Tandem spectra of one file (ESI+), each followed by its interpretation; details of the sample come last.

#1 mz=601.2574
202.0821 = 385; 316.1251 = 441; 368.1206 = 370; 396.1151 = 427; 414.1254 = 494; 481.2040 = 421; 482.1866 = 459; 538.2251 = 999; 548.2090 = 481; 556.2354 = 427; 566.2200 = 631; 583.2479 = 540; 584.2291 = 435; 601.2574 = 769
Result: C23H37N8O11+; most likely C23H36N8O11 as [M+H]+. No structure assigned. (p = 0.92). Eluted at 1.6 min.
Peak formulas, by exact mass: m/z 202.0821 C7H12N3O4+; m/z 316.1251 C11H18N5O6+; m/z 368.1206 C14H18N5O7+; m/z 396.1151 C15H18N5O8+; m/z 414.1254 C15H20N5O9+ (C8H17N3O2 lost); m/z 481.2040 C20H29N6O8+ (C3H8N2O3 lost); m/z 538.2251 C22H32N7O9+ (CH5NO2 lost); m/z 548.2090 C23H30N7O9+ (2 H2O + NH3 lost); m/z 556.2354 C22H34N7O10+ (CH3NO lost); m/z 566.2200 C23H32N7O10+ (H2O + NH3 lost); m/z 583.2479 C23H35N8O10+ (H2O lost); m/z 584.2291 C23H34N7O11+ (NH3 lost); m/z 601.2574 precursor

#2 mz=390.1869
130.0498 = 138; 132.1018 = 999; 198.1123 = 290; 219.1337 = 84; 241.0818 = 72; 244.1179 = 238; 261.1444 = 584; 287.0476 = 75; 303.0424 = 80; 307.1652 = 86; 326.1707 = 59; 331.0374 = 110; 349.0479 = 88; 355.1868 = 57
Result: C16H28N3O8+; most likely C16H27N3O8 as [M+H]+. No structure assigned. Class: Carboxylic acids and derivatives. (p = 0.98). Eluted at 1.6 min.
Peak formulas, by exact mass: m/z 130.0498 C5H8NO3+; m/z 132.1018 C6H14NO2+; m/z 198.1123 C10H16NO3+ (C6H12N2O5 lost); m/z 219.1337 C9H19N2O4+ (C7H9NO4 lost); m/z 241.0818 C10H13N2O5+ (C6H15NO3 lost); m/z 244.1179 C11H18NO5+ (C5H10N2O3 lost); m/z 261.1444 C11H21N2O5+ (C5H7NO3 lost); m/z 326.1707 C15H24N3O5+ (CH2O2 + H2O lost)

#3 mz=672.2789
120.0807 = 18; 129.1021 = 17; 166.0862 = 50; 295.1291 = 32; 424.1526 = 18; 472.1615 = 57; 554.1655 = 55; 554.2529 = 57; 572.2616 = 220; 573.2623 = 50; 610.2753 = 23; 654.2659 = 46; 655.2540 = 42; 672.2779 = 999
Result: Level 4: C35H41F3N3O5P | [M+H]+. Eluted at 1.6 min.
Peak formulas, by exact mass: m/z 120.0807 C8H10N+; m/z 129.1021 C6H13N2O+; m/z 166.0862 C9H12NO2+; m/z 424.1526 C25H21F3NO2+; m/z 554.1655 C28H27F2N3O5P+ (C7H15F lost); m/z 655.2540 C35H39F3N2O5P+ (NH3 lost); m/z 672.2779 precursor

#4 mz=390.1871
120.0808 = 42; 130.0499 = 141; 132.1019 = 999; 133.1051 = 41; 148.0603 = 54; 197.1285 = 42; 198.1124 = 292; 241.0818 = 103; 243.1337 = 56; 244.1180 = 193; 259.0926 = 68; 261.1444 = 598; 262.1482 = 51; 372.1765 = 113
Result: C16H28N3O8+; most likely C16H27N3O8 as [M+H]+. No structure assigned. Class: Carboxylic acids and derivatives. (p = 0.97). Eluted at 1.7 min.
Peak formulas, by exact mass: m/z 120.0808 C8H10N+; m/z 130.0499 C5H8NO3+; m/z 132.1019 C6H14NO2+; m/z 148.0603 C5H10NO4+; m/z 197.1285 C10H17N2O2+ (C6H11NO6 lost); m/z 198.1124 C10H16NO3+ (C6H12N2O5 lost); m/z 241.0818 C10H13N2O5+ (C6H15NO3 lost); m/z 243.1337 C11H19N2O4+ (C5H9NO4 lost); m/z 244.1180 C11H18NO5+ (C5H10N2O3 lost); m/z 259.0926 C10H15N2O6+ (C6H13NO2 lost); m/z 261.1444 C11H21N2O5+ (C5H7NO3 lost); m/z 372.1765 C16H26N3O7+ (H2O lost)

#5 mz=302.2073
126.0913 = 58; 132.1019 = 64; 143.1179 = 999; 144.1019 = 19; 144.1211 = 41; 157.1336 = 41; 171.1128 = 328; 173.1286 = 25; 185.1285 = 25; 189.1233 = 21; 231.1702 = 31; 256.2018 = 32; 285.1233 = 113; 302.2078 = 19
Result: C14H28N3O4+; most likely C14H27N3O4 as [M+H]+. No structure assigned. (p = 0.99). Eluted at 1.9 min.
Peak formulas, by exact mass: m/z 126.0913 C7H12NO+ (C7H16N2O3 lost); m/z 132.1019 C6H14NO2+ (C8H14N2O2 lost); m/z 143.1179 C7H15N2O+ (C7H13NO3 lost); m/z 157.1336 C8H17N2O+ (C6H11NO3 lost); m/z 171.1128 C8H15N2O2+ (C6H13NO2 lost); m/z 302.2078 precursor

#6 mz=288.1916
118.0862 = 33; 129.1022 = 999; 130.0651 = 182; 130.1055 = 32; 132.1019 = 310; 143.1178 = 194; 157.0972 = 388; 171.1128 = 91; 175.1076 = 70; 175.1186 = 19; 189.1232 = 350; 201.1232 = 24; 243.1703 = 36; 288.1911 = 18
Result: C13H26N3O4+; most likely C13H25N3O4 as [M+H]+. No structure assigned. Class: Polypeptides. (p = 1.00). Eluted at 2.0 min.
Candidates for C13H25N3O4 [M+H]+, with the chance of each: Val-Gly-Ile, CCC(C)C(NC(=O)CNC(=O)C(N)C(C)C)C(=O)O 0.16; Val-Gly-Leu, CC(C)CC(NC(=O)CNC(=O)C(N)C(C)C)C(=O)O 0.04; not listed 0.80
Peak formulas, by exact mass: m/z 129.1022 C6H13N2O+ (C7H13NO3 lost); m/z 130.0651 C9H8N+ (C4H18N2O4 lost); m/z 132.1019 C6H14NO2+ (C7H12N2O2 lost); m/z 143.1178 C7H15N2O+ (C6H11NO3 lost); m/z 157.0972 C7H13N2O2+ (C6H13NO2 lost); m/z 171.1128 C8H15N2O2+ (C5H11NO2 lost); m/z 175.1076 C7H15N2O3+ (C6H11NO lost); m/z 189.1232 C8H17N2O3+ (C5H9NO lost); m/z 288.1911 precursor

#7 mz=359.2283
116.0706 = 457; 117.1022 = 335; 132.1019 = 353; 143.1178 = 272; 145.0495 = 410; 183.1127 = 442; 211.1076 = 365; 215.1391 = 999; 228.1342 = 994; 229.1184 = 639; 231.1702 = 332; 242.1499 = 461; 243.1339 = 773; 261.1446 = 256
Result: C16H31N4O5+; most likely C16H30N4O5 as [M+H]+. No structure assigned. (p = 0.97). Eluted at 2.0 min.
Peak formulas, by exact mass: m/z 116.0706 C5H10NO2+; m/z 117.1022 C5H13N2O+; m/z 132.1019 C6H14NO2+; m/z 143.1178 C7H15N2O+; m/z 145.0495 C6H9O4+; m/z 183.1127 C9H15N2O2+ (C7H16N2O3 lost); m/z 211.1076 C10H15N2O3+ (C6H16N2O2 lost); m/z 215.1391 C10H19N2O3+ (C6H12N2O2 lost); m/z 228.1342 C10H18N3O3+ (C6H13NO2 lost); m/z 229.1184 C10H17N2O4+ (C6H14N2O lost); m/z 231.1702 C11H23N2O3+ (C5H8N2O2 lost); m/z 242.1499 C11H20N3O3+ (C5H11NO2 lost); m/z 243.1339 C11H19N2O4+ (C5H12N2O lost); m/z 261.1446 C11H21N2O5+ (C5H10N2 lost)

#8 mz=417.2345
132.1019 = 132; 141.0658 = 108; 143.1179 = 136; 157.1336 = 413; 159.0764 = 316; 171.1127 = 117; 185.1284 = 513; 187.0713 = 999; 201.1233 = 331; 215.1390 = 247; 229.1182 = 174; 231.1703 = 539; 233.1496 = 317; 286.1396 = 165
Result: C18H33N4O7+; most likely C18H32N4O7 as [M+H]+. No structure assigned. (p = 0.97). Eluted at 2.0 min.
Peak formulas, by exact mass: m/z 132.1019 C6H14NO2+; m/z 141.0658 C6H9N2O2+; m/z 143.1179 C7H15N2O+; m/z 157.1336 C8H17N2O+; m/z 159.0764 C6H11N2O3+; m/z 171.1127 C8H15N2O2+; m/z 185.1284 C9H17N2O2+; m/z 187.0713 C7H11N2O4+; m/z 201.1233 C9H17N2O3+; m/z 215.1390 C10H19N2O3+; m/z 229.1182 C10H17N2O4+ (C8H16N2O3 lost); m/z 231.1703 C11H23N2O3+ (C7H10N2O4 lost); m/z 233.1496 C10H21N2O4+ (C8H12N2O3 lost); m/z 286.1396 C12H20N3O5+ (C6H13NO2 lost)

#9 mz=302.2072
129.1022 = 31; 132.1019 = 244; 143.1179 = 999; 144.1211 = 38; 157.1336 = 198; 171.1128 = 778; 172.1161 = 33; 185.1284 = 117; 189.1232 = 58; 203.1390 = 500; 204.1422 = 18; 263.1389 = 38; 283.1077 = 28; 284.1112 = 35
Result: C14H28N3O4+; most likely C14H27N3O4 as [M+H]+. No structure assigned. Class: Polypeptides. (p = 0.99). Eluted at 2.1 min.
Candidates for C14H27N3O4 [M+H]+, with the chance of each: Val-Ala-Ile, CCC(C)C(NC(=O)C(C)NC(=O)C(N)C(C)C)C(=O)O 0.12; Val-Ala-Leu, CC(C)CC(NC(=O)C(C)NC(=O)C(N)C(C)C)C(=O)O 0.09; not listed 0.79
Peak formulas, by exact mass: m/z 132.1019 C6H14NO2+ (C8H14N2O2 lost); m/z 143.1179 C7H15N2O+ (C7H13NO3 lost); m/z 157.1336 C8H17N2O+ (C6H11NO3 lost); m/z 171.1128 C8H15N2O2+ (C6H13NO2 lost); m/z 185.1284 C9H17N2O2+ (C5H11NO2 lost); m/z 189.1232 C8H17N2O3+ (C6H11NO lost); m/z 203.1390 C9H19N2O3+ (C5H9NO lost)

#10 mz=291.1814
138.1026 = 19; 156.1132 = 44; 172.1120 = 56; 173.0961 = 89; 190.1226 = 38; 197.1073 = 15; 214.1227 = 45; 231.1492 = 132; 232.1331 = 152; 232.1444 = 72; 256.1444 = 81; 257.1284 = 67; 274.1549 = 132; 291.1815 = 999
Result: C15H23N4O2+; most likely C15H22N4O2 as [M+H]+. No structure assigned. (p = 0.94). Eluted at 2.1 min.
Peak formulas, by exact mass: m/z 138.1026 C7H12N3+ (C8H11NO2 lost); m/z 156.1132 C7H14N3O+ (C8H9NO lost); m/z 172.1120 C12H14N+ (C3H9N3O2 lost); m/z 173.0961 C12H13O+ (C3H10N4O lost); m/z 190.1226 C12H16NO+ (C3H7N3O lost); m/z 197.1073 C13H13N2+ (C2H10N2O2 lost); m/z 214.1227 C14H16NO+ (CH7N3O lost); m/z 231.1492 C14H19N2O+ (CH4N2O lost); m/z 232.1331 C14H18NO2+ (CH5N3 lost); m/z 232.1444 C13H18N3O+ (C2H5NO lost); m/z 256.1444 C15H18N3O+ (H2O + NH3 lost); m/z 274.1549 C15H20N3O2+ (NH3 lost); m/z 291.1815 precursor

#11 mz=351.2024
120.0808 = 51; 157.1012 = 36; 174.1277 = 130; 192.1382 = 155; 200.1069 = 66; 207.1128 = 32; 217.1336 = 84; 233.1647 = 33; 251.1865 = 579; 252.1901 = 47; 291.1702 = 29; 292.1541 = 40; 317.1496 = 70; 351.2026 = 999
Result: C17H27N4O4+; most likely C17H26N4O4 as [M+H]+. No structure assigned. (p = 0.83). Eluted at 2.1 min.
Candidates for C17H26N4O4 [M+H]+, with the chance of each: NC(N)=NCCCC(O)C(Cc1ccccc1)NC(=O)CCC(=O)O (in silico) 0.21; not listed 0.79
Peak formulas, by exact mass: m/z 120.0808 C8H10N+; m/z 157.1012 C12H13+ (C5H14N4O4 lost); m/z 174.1277 C12H16N+ (C5H11N3O4 lost); m/z 192.1382 C12H18NO+ (C5H9N3O3 lost); m/z 200.1069 C13H14NO+ (C4H13N3O3 lost); m/z 207.1128 C11H15N2O2+ (C6H12N2O2 lost); m/z 217.1336 C13H17N2O+ (C4H10N2O3 lost); m/z 233.1647 C14H21N2O+ (C3H6N2O3 lost); m/z 251.1865 C13H23N4O+ (C4H4O3 lost); m/z 291.1702 C16H23N2O3+ (CH4N2O lost); m/z 292.1541 C16H22NO4+ (CH5N3 lost); m/z 351.2026 precursor

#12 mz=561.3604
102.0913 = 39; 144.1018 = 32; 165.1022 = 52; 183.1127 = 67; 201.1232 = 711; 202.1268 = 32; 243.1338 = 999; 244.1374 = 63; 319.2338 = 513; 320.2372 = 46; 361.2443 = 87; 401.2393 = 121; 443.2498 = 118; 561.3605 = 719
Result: [M+H]+ of deferoxamine (C25H48N6O8); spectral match. O=C(CCC(=O)NCCCCCN(O)C(C)=O)N(O)CCCCCNC(=O)CCC(=O)N(O)CCCCCN No standard was run, so an isomer is possible. Belongs to Carboxylic acids and derivatives. Eluted at 2.3 min.
Peak formulas, by exact mass: m/z 102.0913 C5H12NO+; m/z 144.1018 C7H14NO2+ from *CCCCCN(O)C(C)=O; m/z 165.1022 C9H13N2O+; m/z 183.1127 C9H15N2O2+; m/z 201.1232 C9H17N2O3+; m/z 243.1338 C11H19N2O4+ from *C(=O)CCC(=O)NCCCCCN(O)C(C)=O; m/z 319.2338 C14H31N4O4+ from *N(O)CCCCCNC(=O)CCC(=O)N(O)CCCCCN; m/z 361.2443 C16H33N4O5+; m/z 401.2393 C18H33N4O6+ (C7H16N2O2 lost); m/z 443.2498 C20H35N4O7+ (C5H14N2O lost); m/z 561.3605 precursor

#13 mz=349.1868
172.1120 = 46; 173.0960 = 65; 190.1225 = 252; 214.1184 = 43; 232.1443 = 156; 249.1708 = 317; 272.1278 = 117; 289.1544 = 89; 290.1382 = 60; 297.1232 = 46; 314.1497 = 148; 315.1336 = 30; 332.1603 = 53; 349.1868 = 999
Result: C17H25N4O4+; most likely C17H24N4O4 as [M+H]+. No structure assigned. (p = 0.98). Eluted at 2.3 min.
Peak formulas, by exact mass: m/z 172.1120 C12H14N+ (C5H11N3O4 lost); m/z 173.0960 C12H13O+ (C5H12N4O3 lost); m/z 190.1225 C12H16NO+ (C5H9N3O3 lost); m/z 214.1184 C9H16N3O3+ (C8H9NO lost); m/z 232.1443 C13H18N3O+ (C4H7NO3 lost); m/z 249.1708 C13H21N4O+ (C4H4O3 lost); m/z 272.1278 C16H18NO3+ (CH7N3O lost); m/z 289.1544 C16H21N2O3+ (CH4N2O lost); m/z 290.1382 C16H20NO4+ (CH5N3 lost); m/z 314.1497 C17H20N3O3+ (H2O + NH3 lost); m/z 332.1603 C17H22N3O4+ (NH3 lost); m/z 349.1868 precursor

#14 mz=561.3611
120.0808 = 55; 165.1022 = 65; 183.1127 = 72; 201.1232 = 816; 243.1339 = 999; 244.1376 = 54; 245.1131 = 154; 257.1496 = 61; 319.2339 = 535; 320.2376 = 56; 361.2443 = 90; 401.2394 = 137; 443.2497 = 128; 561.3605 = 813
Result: Putatively deferoxamine (C25H48N6O8, [M+H]+): N(O)(CCCCCNC(=O)CCC(=O)N(O)CCCCCN)C(=O)CCC(=O)NCCCCCN(O)C(C)=O. Belongs to Carboxylic acids and derivatives. Eluted at 2.4 min.
Peak formulas, by exact mass: m/z 165.1022 C9H13N2O+; m/z 183.1127 C9H15N2O2+; m/z 201.1232 C9H17N2O3+; m/z 243.1339 C11H19N2O4+ from *C(=O)CCC(=O)NCCCCCN(O)C(C)=O; m/z 319.2339 C14H31N4O4+ from *N(O)CCCCCNC(=O)CCC(=O)N(O)CCCCCN; m/z 361.2443 C16H33N4O5+; m/z 401.2394 C18H33N4O6+ (C7H16N2O2 lost); m/z 443.2497 C20H35N4O7+ (C5H14N2O lost); m/z 561.3605 precursor

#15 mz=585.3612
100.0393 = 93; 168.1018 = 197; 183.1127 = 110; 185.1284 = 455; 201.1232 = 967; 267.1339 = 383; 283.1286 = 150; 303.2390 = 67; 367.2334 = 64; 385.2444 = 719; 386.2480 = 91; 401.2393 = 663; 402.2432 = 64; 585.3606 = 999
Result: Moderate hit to dehydroxynocardamine, O=C1CCC(=O)NCCCCCN(O)C(=O)CCC(=O)NCCCCCN(O)C(=O)CCC(=O)NCCCCCN1; C27H48N6O8 as [M+H]+. The formula is firmer than the structure. Class: Phenylpropanoids and polyketides / Macrolactams. Eluted at 2.5 min.
Peak formulas, by exact mass: m/z 100.0393 C4H6NO2+; m/z 168.1018 C9H14NO2+; m/z 183.1127 C9H15N2O2+; m/z 185.1284 C9H17N2O2+; m/z 201.1232 C9H17N2O3+; m/z 267.1339 C13H19N2O4+; m/z 283.1286 C13H19N2O5+; m/z 303.2390 C14H31N4O3+; m/z 385.2444 C18H33N4O5+; m/z 401.2393 C18H33N4O6+ (C9H16N2O2 lost); m/z 585.3606 precursor

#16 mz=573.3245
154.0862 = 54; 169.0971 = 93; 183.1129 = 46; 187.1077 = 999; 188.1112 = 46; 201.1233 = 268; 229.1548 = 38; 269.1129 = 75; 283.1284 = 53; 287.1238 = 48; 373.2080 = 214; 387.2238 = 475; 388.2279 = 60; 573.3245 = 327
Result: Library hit: 1,11,21-trihydroxy-1,6,11,16,21,26-hexazacyclohentriacontane-2,5,12,15,22,25-hexone; C25H44N6O9; [M+H]+; O=C1CCC(=O)N(O)CCCCCNC(=O)CCC(=O)N(O)CCCCNC(=O)CCC(=O)N(O)CCCCN1. No standard was run, so an isomer is possible. Class: Macrolactams. Eluted at 2.5 min.
Peak formulas, by exact mass: m/z 154.0862 C8H12NO2+; m/z 169.0971 C8H13N2O2+; m/z 183.1129 C9H15N2O2+; m/z 187.1077 C8H15N2O3+; m/z 201.1233 C9H17N2O3+; m/z 269.1129 C12H17N2O5+; m/z 283.1284 C13H19N2O5+; m/z 287.1238 C12H19N2O6+; m/z 373.2080 C16H29N4O6+; m/z 387.2238 C17H31N4O6+ (C8H14N2O3 lost); m/z 573.3245 precursor

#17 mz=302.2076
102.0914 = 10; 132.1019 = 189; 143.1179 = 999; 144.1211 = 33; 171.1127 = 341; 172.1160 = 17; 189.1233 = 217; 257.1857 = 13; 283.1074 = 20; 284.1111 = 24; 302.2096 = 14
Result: C14H28N3O4+; most likely C14H27N3O4 as [M+H]+. No structure assigned. Class: Polypeptides. (p = 0.95). Eluted at 2.5 min.
Candidates for C14H27N3O4 [M+H]+, with the chance of each: Val-Ala-Ile, CCC(C)C(NC(=O)C(C)NC(=O)C(N)C(C)C)C(=O)O 0.12; Val-Ala-Leu, CC(C)CC(NC(=O)C(C)NC(=O)C(N)C(C)C)C(=O)O 0.09; not listed 0.79
Peak formulas, by exact mass: m/z 132.1019 C6H14NO2+ (C8H14N2O2 lost); m/z 143.1179 C7H15N2O+ (C7H13NO3 lost); m/z 171.1127 C8H15N2O2+ (C6H13NO2 lost); m/z 189.1233 C8H17N2O3+ (C6H11NO lost); m/z 302.2096 precursor

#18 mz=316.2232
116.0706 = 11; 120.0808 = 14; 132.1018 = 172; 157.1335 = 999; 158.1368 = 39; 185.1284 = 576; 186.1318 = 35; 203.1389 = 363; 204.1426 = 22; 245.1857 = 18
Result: C15H30N3O4+; most likely C15H29N3O4 as [M+H]+. No structure assigned. (p = 0.99). Eluted at 2.5 min.
Candidates for C15H29N3O4 [M+H]+, with the chance of each: Leu-Ala-Leu, CC(C)CC(N)C(=O)NC(C)C(=O)NC(CC(C)C)C(=O)O 0.06; Ala-Ile-Ile, CCC(C)C(NC(=O)C(NC(=O)C(C)N)C(C)CC)C(=O)O 0.03; Ala-Leu-Ile, CCC(C)C(NC(=O)C(CC(C)C)NC(=O)C(C)N)C(=O)O 0.03; not listed 0.88
Peak formulas, by exact mass: m/z 132.1018 C6H14NO2+ (C9H16N2O2 lost); m/z 157.1335 C8H17N2O+ (C7H13NO3 lost); m/z 185.1284 C9H17N2O2+ (C6H13NO2 lost); m/z 203.1389 C9H19N2O3+ (C6H11NO lost)

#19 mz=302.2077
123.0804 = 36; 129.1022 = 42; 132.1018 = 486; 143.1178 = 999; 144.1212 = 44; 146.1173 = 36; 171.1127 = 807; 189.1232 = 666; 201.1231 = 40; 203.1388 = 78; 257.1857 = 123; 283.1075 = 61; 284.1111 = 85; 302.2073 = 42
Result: C14H28N3O4+; most likely C14H27N3O4 as [M+H]+. No structure assigned. Class: Polypeptides. (p = 0.94). Eluted at 2.6 min.
Candidates for C14H27N3O4 [M+H]+, with the chance of each: Val-Ala-Ile, CCC(C)C(NC(=O)C(C)NC(=O)C(N)C(C)C)C(=O)O 0.12; Val-Ala-Leu, CC(C)CC(NC(=O)C(C)NC(=O)C(N)C(C)C)C(=O)O 0.09; not listed 0.79
Peak formulas, by exact mass: m/z 129.1022 C6H13N2O+ (C8H15NO3 lost); m/z 132.1018 C6H14NO2+ (C8H14N2O2 lost); m/z 143.1178 C7H15N2O+ (C7H13NO3 lost); m/z 171.1127 C8H15N2O2+ (C6H13NO2 lost); m/z 189.1232 C8H17N2O3+ (C6H11NO lost); m/z 201.1231 C9H17N2O3+ (C5H11NO lost); m/z 203.1388 C9H19N2O3+ (C5H9NO lost); m/z 257.1857 C13H25N2O3+ (CH3NO lost); m/z 302.2073 precursor

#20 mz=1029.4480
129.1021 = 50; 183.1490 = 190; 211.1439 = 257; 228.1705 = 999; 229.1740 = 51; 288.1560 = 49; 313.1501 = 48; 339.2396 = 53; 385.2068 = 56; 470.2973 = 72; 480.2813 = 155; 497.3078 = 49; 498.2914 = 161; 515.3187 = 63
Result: Not annotated. Eluted at 2.6 min.

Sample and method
MS platform: Q Exactive
This injection: method: C18 reversed phase, positive mode DDA, Q Exactive; run type: pooled QC
Study: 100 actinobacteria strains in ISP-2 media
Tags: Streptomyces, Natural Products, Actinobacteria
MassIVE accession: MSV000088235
